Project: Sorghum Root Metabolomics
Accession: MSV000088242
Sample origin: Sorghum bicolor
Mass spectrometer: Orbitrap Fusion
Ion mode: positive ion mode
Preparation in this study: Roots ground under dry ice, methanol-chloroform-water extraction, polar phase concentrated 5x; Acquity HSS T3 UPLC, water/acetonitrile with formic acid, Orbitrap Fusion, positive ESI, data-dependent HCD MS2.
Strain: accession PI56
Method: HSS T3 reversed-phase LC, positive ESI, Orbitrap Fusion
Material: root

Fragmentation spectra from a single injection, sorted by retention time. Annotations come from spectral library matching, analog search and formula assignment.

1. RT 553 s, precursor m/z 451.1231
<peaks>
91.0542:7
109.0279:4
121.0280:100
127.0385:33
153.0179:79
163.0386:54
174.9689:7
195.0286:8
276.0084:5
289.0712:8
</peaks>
C21H23O11+; most likely C21H22O11 as [M+H]+. No structure assigned. Class: Flavonoids.
Assigned peaks: 91.0542: C7H7+; 121.0280: C7H5O2+; 127.0385: C6H7O3+; 153.0179: C7H5O4+; 163.0386: C9H7O3+; 195.0286: C9H7O5+

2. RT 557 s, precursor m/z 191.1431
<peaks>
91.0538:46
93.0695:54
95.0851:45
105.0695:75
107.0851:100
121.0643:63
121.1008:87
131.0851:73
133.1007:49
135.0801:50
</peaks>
Level 3: related to the [M+H-2H2O]+ ion of Dihydrojasmonic Acid, CCCCCC1C(=O)CCC1CC(=O)O, with +CH2 (+14.0157 Da). Ion formula C13H19O+. Likely change: one more CH2 (methylated form or homolog). The formula is firmer than the structure.
Assigned peaks: 91.0538: C7H7+; 93.0695: C7H9+ (loss of C6H10O); 95.0851: C7H11+ (loss of C6H8O); 105.0695: C8H9+ (loss of C5H10O); 107.0851: C8H11+ (loss of C5H8O); 121.0643: C8H9O+ (loss of C5H10); 121.1008: C9H13+ (loss of C4H6O); 131.0851: C10H11+ (loss of C3H8O); 133.1007: C10H13+ (loss of C3H6O); 135.0801: C9H11O+ (loss of C4H8)

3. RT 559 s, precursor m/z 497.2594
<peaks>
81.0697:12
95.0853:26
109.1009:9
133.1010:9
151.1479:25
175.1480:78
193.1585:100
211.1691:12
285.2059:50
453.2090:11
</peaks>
C22H41O12+; most likely C22H40O12 as [M+H]+. No structure assigned.
Assigned peaks: 81.0697: C6H9+; 95.0853: C7H11+; 109.1009: C8H13+; 133.1010: C10H13+; 151.1479: C11H19+; 175.1480: C13H19+; 193.1585: C13H21O+; 211.1691: C13H23O2+; 285.2059: C16H29O4+

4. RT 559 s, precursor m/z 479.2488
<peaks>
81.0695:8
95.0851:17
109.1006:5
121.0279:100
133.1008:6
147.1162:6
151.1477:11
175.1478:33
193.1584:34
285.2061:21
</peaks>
Ion formula C22H39O11+; adduct and structure open. This ion alone may not settle the call.
Assigned peaks: 81.0695: C6H9+; 95.0851: C7H11+; 109.1006: C8H13+; 121.0279: C7H5O2+; 133.1008: C10H13+; 147.1162: C11H15+; 151.1477: C11H19+; 175.1478: C13H19+; 193.1584: C13H21O+; 285.2061: C16H29O4+

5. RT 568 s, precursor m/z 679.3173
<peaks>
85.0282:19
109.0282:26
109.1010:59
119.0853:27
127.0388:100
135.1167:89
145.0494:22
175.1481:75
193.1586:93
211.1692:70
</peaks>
C31H51O16+; most likely C31H50O16 as [M+H]+. No structure assigned.
Assigned peaks: 85.0282: C4H5O2+; 109.0282: C6H5O2+; 109.1010: C8H13+; 119.0853: C9H11+; 127.0388: C6H7O3+; 135.1167: C10H15+; 145.0494: C6H9O4+; 175.1481: C13H19+; 193.1586: C13H21O+; 211.1692: C13H23O2+

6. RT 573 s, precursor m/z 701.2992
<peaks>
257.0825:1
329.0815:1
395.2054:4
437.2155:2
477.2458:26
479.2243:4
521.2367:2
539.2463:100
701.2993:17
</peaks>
C31H50NaO16+; most likely C31H50O16 as [M+Na]+. No structure assigned.

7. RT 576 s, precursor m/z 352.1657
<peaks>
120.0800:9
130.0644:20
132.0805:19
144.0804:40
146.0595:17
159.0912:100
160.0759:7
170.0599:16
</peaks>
C20H21N3O3, seen as [M+H]+. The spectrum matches Trp-Phe, NC(Cc1c[nH]c2ccccc12)C(=O)NC(Cc1ccccc1)C(=O)O (MSI level 2).
Assigned peaks: 120.0800: C8H10N+ phenylalanine immonium; 130.0644: C9H8N+ indolylmethyl (quinolinium); 132.0805: C9H10N+ (*Cc1c[nH]c2ccccc12); 144.0804: C10H10N+; 146.0595: C9H8NO+; 159.0912: C10H11N2+ tryptophan immonium; 160.0759: C10H10NO+; 170.0599: C11H8NO+

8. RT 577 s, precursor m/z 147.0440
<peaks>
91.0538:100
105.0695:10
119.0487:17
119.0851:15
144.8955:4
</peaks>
Ion formula C9H7O2+; adduct and structure open. May be an in-source fragment.
Assigned peaks: 91.0538: C7H7+ (loss of C2O2); 119.0487: C8H7O+ (loss of CO)

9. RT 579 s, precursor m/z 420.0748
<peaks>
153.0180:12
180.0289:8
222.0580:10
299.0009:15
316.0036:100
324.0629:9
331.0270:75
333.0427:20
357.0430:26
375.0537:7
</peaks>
C19H18NO8S+; most likely C19H17NO8S as [M+H]+. No structure assigned.
Assigned peaks: 153.0180: C7H5O4+; 180.0289: C8H6NO4+; 222.0580: C11H12NO2S+; 316.0036: C15H8O6S+•; 331.0270: C16H11O6S+ (loss of C3H7NO2); 333.0427: C16H13O6S+ (loss of C3H5NO2)

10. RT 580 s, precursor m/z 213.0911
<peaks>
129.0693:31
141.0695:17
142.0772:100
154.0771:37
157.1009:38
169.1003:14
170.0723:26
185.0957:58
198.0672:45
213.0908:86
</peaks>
Ion formula C14H13O2+; adduct and structure open.
Assigned peaks: 129.0693: C10H9+ (loss of C4H4O2); 141.0695: C11H9+ (loss of C3H4O2); 142.0772: C11H10+•; 154.0771: C12H10+•; 157.1009: C12H13+ (loss of C2O2); 169.1003: C13H13+ (loss of CO2); 170.0723: C12H10O+•; 185.0957: C13H13O+ (loss of CO); 198.0672: C13H10O2+•; 213.0908: precursor

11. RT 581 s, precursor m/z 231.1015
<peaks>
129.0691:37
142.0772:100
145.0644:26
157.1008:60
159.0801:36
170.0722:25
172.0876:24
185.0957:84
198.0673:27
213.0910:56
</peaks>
Ion formula C14H15O3+; adduct and structure open.
Assigned peaks: 129.0691: C10H9+; 142.0772: C11H10+•; 145.0644: C10H9O+ (loss of C4H6O2); 157.1008: C12H13+ (loss of C2H2O3); 159.0801: C11H11O+ (loss of C3H4O2); 170.0722: C12H10O+•; 172.0876: C12H12O+•; 185.0957: C13H13O+ (loss of CH2O2); 198.0673: C13H10O2+•; 213.0910: C14H13O2+ (loss of H2O)

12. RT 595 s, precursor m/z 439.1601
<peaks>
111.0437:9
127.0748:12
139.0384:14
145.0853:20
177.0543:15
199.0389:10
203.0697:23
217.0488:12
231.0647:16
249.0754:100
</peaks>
C21H27O10+; most likely C21H26O10 as [M+H]+. No structure assigned.
Assigned peaks: 111.0437: C6H7O2+; 127.0748: C7H11O2+; 139.0384: C7H7O3+; 145.0853: C7H13O3+; 177.0543: C10H9O3+; 199.0389: C12H7O3+; 203.0697: C12H11O3+; 217.0488: C12H9O4+; 231.0647: C13H11O4+; 249.0754: C13H13O5+
